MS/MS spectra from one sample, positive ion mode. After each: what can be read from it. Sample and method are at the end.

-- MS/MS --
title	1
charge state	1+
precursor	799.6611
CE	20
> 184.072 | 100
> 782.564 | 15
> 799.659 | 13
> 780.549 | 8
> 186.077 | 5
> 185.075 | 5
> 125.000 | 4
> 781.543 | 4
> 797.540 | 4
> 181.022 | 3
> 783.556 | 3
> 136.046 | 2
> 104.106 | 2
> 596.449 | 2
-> Lipid: SM 41:2;O2 (C46H91N2O6P, [M+H]+). It comes off at 957 s.
Peak assignments: 184.072 = C5H15NO4P+; 799.659 = C46H92N2O6P+ precursor

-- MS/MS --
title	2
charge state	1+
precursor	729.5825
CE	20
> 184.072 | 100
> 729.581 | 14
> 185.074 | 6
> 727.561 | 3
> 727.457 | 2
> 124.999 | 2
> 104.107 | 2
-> SM 36:2;O2, C41H81N2O6P, [M+H]+; sphingomyelin by its class-specific fragments. It comes off at 958 s.
Peak assignments: 184.072 = C5H15NO4P+; 729.581 = C41H82N2O6P+ precursor

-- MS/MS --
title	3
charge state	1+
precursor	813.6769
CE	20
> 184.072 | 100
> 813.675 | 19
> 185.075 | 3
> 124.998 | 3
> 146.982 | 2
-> Lipid SM 42:2;O2 (C47H93N2O6P, [M+H]+); chains and positions are not fixed. Confidence 0.95. It comes off at 959 s.
Peak assignments: 184.072 = C5H15NO4P+; 813.675 = C47H94N2O6P+ precursor

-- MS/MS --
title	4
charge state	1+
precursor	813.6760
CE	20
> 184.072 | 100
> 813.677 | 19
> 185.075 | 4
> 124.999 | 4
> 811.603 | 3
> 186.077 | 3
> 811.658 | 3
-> SM 42:2;O2, C47H93N2O6P, [M+H]+; sphingomyelin by its class-specific fragments. It comes off at 959 s.
Peak assignments: 184.072 = C5H15NO4P+; 813.677 = C47H94N2O6P+ precursor

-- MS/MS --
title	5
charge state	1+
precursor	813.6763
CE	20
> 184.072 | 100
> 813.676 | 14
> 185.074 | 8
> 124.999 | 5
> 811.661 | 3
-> Level 3: SM 42:2;O2 | C47H93N2O6P | [M+H]+. It comes off at 960 s.
Peak assignments: 124.999 = C2H6O4P+; 184.072 = C5H15NO4P+; 813.676 = C47H94N2O6P+ precursor

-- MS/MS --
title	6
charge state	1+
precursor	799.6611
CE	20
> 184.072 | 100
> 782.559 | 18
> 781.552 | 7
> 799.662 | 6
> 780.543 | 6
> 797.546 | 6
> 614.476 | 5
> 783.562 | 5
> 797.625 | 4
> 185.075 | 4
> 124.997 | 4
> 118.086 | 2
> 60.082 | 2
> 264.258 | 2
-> Lipid SM 41:2;O2 (C46H91N2O6P, [M+H]+); chains and positions are not fixed. Confidence 0.95. It comes off at 960 s.
Peak assignments: 184.072 = C5H15NO4P+; 799.662 = C46H92N2O6P+ precursor

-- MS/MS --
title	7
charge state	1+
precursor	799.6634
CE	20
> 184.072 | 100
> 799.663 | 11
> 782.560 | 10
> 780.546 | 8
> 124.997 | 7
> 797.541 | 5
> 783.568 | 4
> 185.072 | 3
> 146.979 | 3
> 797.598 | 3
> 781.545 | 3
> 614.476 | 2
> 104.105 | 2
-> Lipid SM 41:2;O2 (C46H91N2O6P, [M+H]+); chains and positions are not fixed. Confidence 0.95. It comes off at 962 s.
Peak assignments: 124.997 = C4HN2O3+; 184.072 = C5H15NO4P+; 799.663 = C46H92N2O6P+ precursor

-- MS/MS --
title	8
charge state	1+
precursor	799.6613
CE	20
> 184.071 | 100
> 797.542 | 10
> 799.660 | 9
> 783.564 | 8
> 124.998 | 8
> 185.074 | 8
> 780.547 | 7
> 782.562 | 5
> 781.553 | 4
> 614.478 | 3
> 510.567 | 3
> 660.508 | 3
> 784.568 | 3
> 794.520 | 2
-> Lipid SM 41:2;O2 (C46H91N2O6P, [M+H]+); chains and positions are not fixed. Confidence 0.94. It comes off at 965 s.
Peak assignments: 124.998 = C2H6O4P+; 184.071 = C5H15NO4P+; 799.660 = C46H92N2O6P+ precursor

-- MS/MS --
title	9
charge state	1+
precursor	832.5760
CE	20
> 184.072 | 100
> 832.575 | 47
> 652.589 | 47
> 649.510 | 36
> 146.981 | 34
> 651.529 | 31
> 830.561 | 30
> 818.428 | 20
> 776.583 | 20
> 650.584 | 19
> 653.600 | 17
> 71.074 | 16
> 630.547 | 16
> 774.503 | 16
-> Ion formula C46H84NNaO8P+; adduct and structure open. Another ion of the same compound would help confirm this. Confidence 0.93. It comes off at 965 s.
Peak assignments: 146.981 = C2H5NaO4P+; 650.584 = C44H76NO2+; 832.575 = C46H84NNaO8P+ precursor

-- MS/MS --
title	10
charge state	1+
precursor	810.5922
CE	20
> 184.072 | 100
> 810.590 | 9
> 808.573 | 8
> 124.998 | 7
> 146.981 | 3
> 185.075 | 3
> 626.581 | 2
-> Likely formula C46H84NO8P ([M+H]+, ion C46H85NO8P+). Likely class: Glycerophospholipids. Confidence 0.92. It comes off at 968 s.
Peak assignments: 124.998 = C2H6O4P+; 184.072 = C5H15NO4P+; 810.590 = C46H85NO8P+ precursor

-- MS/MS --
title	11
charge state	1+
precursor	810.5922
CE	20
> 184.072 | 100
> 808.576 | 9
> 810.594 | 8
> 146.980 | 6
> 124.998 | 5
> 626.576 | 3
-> Likely formula C46H84NO8P ([M+H]+, ion C46H85NO8P+). Confidence 0.94. It comes off at 969 s.
Peak assignments: 184.072 = C5H15NO4P+; 810.594 = C46H85NO8P+ precursor

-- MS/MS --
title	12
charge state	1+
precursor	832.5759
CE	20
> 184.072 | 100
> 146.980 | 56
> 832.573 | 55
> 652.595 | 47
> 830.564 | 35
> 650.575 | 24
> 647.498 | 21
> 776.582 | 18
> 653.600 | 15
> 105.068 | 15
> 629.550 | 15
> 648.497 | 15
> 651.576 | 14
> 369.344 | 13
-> Ion formula C46H84NNaO8P+; adduct and structure open. Likely class: Glycerophospholipids. Another ion of the same compound would help confirm this. Confidence 0.98. It comes off at 969 s.
Peak assignments: 105.068 = C8H9+; 146.980 = C2H5NaO4P+; 629.550 = C44H71NO+•; 652.595 = C42H79NNaO2+; 832.573 = C46H84NNaO8P+ precursor

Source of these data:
Species: Homo sapiens
Acquired on: Bruker TIMS tof MS
Material: urine
Extract: FASP residue (concentrate)
Sample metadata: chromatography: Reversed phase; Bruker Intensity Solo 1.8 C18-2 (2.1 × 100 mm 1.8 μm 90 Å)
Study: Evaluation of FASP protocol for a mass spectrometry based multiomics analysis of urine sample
